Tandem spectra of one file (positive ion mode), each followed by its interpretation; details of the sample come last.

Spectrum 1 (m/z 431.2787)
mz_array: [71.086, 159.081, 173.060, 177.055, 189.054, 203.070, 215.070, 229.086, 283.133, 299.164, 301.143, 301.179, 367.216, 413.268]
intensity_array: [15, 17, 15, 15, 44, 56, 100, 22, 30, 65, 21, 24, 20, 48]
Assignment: Composition C26H39O5+; not identified further. (p = 0.98). Elutes at 435 s.

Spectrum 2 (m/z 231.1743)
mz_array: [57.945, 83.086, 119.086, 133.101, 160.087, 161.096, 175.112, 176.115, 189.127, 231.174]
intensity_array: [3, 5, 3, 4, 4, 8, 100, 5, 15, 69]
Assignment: Fragment formulas: 189.127 C13H17O+, 175.112 C12H15O+, 161.096 C11H13O+, 83.086 C6H11+. Composition C16H23O+; not identified further. (p = 0.99). Elutes at 438 s.

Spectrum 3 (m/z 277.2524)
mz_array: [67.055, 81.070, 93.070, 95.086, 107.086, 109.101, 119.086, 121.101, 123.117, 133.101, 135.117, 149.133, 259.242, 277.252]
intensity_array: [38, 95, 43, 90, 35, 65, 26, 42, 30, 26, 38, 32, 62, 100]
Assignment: Fragments: 109.101 C8H13+, 95.086 C7H11+, 81.070 C6H9+. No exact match. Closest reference: FA 20:3 ([M+H-H2O]+ 289.2526), shifted by -12.0000 (-C). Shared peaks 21, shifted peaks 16. That gives C19H33O+. The formula is firmer than the structure. Elutes at 479 s.

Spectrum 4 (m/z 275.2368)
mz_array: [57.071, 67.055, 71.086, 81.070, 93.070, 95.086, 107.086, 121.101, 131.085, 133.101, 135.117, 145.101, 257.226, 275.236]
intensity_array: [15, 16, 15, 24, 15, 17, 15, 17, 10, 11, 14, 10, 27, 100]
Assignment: Composition C19H31O+; not identified further. (p = 1.00). Elutes at 442 s.

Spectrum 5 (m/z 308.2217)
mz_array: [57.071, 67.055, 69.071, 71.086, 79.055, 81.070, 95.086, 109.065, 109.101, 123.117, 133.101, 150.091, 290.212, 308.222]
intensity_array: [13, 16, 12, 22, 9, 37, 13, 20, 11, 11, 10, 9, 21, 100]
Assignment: Composition C18H30NO3+; not identified further. (p = 0.99). Elutes at 434 s.

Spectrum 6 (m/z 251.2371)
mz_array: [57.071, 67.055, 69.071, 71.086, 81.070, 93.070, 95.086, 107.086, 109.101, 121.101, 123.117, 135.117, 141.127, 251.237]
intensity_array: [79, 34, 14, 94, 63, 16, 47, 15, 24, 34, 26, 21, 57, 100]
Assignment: Composition C17H31O+; not identified further. (p = 1.00). Elutes at 446 s.

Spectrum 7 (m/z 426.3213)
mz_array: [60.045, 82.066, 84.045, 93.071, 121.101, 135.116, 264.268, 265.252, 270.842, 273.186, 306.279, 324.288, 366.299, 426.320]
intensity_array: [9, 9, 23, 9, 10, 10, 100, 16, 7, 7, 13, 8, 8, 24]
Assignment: Peaks explained: 306.279 C20H36NO+, 264.268 C18H34N+, 135.116 C10H15+, 121.101 C9H13+, 84.045 C4H6NO+, 60.045 C2H6NO+. Composition C24H44NO5+; not identified further. Class: Carboxylic acids and derivatives. (p = 0.99). Elutes at 490 s.
Ranked candidates: N,O,O-Triacetylsphingosine, CCCCCCCCCCCCCC=CC(OC(C)=O)C(COC(C)=O)NC(C)=O as [M+H]+ 0.41; CCCCCCCCCCCCCCC(O)C(OC(C)=O)C(COC(C)=O)NC(C)=O as [M+H-H2O]+ 0.07; CCCCCCCCCCCCCCC(OC(C)=O)C(O)C(COC(C)=O)NC(C)=O as [M+H-H2O]+ 0.06; CCCCCCCCCCCCCCC(OC(C)=O)C(OC(C)=O)C(CO)NC(C)=O as [M+H-H2O]+ 0.05; none of these 0.41

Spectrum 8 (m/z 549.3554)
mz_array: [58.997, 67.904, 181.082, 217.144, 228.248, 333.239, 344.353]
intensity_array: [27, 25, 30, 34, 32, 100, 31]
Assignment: No annotation. Elutes at 461 s.

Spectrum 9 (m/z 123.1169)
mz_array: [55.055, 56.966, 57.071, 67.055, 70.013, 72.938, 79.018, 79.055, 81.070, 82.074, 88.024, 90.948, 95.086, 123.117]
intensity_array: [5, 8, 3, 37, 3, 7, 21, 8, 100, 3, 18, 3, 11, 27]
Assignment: Fragments: 81.070 C6H9+, 67.055 C5H7+. Composition C9H15+; not identified further. (p = 1.00). Elutes at 425 s.

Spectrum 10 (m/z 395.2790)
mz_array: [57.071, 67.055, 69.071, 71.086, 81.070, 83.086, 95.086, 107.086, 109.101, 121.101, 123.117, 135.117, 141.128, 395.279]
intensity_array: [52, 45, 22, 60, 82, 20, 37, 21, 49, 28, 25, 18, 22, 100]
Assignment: Fragments: 81.070 C6H9+, 71.086 C5H11+, 57.071 C4H9+. Composition C23H39O5+; not identified further. (p = 0.98). Elutes at 449 s.

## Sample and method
Mass spectrometer: Q Exactive
Run type: blank
Method: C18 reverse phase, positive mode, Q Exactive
Study: ONR Primary - Stool and Plasma
Tags: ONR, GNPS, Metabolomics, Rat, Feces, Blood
